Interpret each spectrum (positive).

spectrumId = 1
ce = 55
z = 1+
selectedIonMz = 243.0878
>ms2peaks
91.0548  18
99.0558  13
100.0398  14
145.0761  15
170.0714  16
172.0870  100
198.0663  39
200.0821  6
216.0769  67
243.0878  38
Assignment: Assigned ions: 216.0769 C11H10N3O2+, 198.0663 C11H8N3O+, 172.0870 C10H10N3+, 170.0714 C10H8N3+, 145.0761 C9H9N2+, 91.0548 C7H7+. [M+H]+ of C12H10N4O2: lumichrome, Cc1cc2nc3[nH]c(=O)[nH]c(=O)c3nc2cc1C. Class: Pteridines and derivatives. Retention 5.3 min.
Candidates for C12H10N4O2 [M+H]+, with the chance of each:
lumichrome, Cc1cc2nc3[nH]c(=O)[nH]c(=O)c3nc2cc1C (0.91)
other (0.09)

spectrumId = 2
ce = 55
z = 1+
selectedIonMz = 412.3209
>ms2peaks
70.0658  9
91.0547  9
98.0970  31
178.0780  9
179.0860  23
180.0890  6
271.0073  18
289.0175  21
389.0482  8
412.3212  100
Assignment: Fragment formulas: 179.0860 C14H11+, 98.0970 C6H12N+. The ion is C27H42NO2+. Retention 5.5 min.

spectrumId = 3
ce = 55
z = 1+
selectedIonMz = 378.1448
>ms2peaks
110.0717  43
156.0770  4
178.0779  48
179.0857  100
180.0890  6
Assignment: Fragment formulas: 179.0857 C14H11+, 156.0770 C6H10N3O2+, 110.0717 C5H8N3+. Ion C21H20N3O4+, likely [M+H]+ of C21H19N3O4; structure open. Retention 5.5 min.
Candidates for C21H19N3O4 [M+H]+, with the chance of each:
O=C(NC(Cc1cnc[nH]1)C(=O)O)OCC1c2ccccc2-c2ccccc21 (0.55)
NC(Cc1cnc[nH]1)(C(=O)O)C(=O)OCC1c2ccccc2-c2ccccc21 (0.04)
O=C(NC(Cc1ccn[nH]1)C(=O)O)OCC1c2ccccc2-c2ccccc21 (0.04)
O=C(NC(Cn1cccn1)C(=O)O)OCC1c2ccccc2-c2ccccc21 (0.03)
other (0.34)

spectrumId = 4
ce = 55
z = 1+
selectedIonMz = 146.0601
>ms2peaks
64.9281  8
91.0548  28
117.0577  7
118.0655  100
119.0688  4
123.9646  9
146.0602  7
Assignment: Assigned ions: 118.0655 C8H8N+, 91.0548 C7H7+. The ion is C9H8NO+. Retention 5.5 min.

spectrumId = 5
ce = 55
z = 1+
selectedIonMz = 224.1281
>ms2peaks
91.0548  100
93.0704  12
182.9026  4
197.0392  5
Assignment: Assigned ions: 93.0704 C7H9+, 91.0548 C7H7+. The ion is C12H18NO3+. Retention 5.5 min.

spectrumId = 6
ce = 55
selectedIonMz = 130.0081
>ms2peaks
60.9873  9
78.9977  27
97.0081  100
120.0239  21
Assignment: No confident match or formula. Retention 5.1 min.

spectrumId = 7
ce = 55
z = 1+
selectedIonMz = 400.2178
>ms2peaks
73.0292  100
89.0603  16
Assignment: Best ion formula, uncertain: C16H34NO10+. Retention 5.2 min.
Candidates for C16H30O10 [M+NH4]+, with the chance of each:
O=C(O)CCOCCOCCOCCOCCOCCOCCC(=O)O (0.38)
O=COCCOCCOCCOCCOCCOCCOCCOC=O (in silico) (0.03)
other (0.59)

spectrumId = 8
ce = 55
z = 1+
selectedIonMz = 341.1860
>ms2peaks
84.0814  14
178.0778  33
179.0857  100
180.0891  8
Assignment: Assigned ions: 179.0857 C14H11+, 84.0814 C5H10N+. The ion is C20H25N2O3+. Class: Fluorenes. Retention 5.6 min.

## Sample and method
Species: Bacteroides thetaiotaomicron
Acquired on: Thermo Q-Exactive HF
Preparation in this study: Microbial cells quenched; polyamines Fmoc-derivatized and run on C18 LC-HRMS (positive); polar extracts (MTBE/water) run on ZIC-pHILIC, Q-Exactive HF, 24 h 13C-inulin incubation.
Sample metadata: strain: ATCC 29148; method: Fmoc-derivatization-LC-HRMS; treatment: 13C-labelled inulin tracer; time: 24 h; material: microbial cells
Project: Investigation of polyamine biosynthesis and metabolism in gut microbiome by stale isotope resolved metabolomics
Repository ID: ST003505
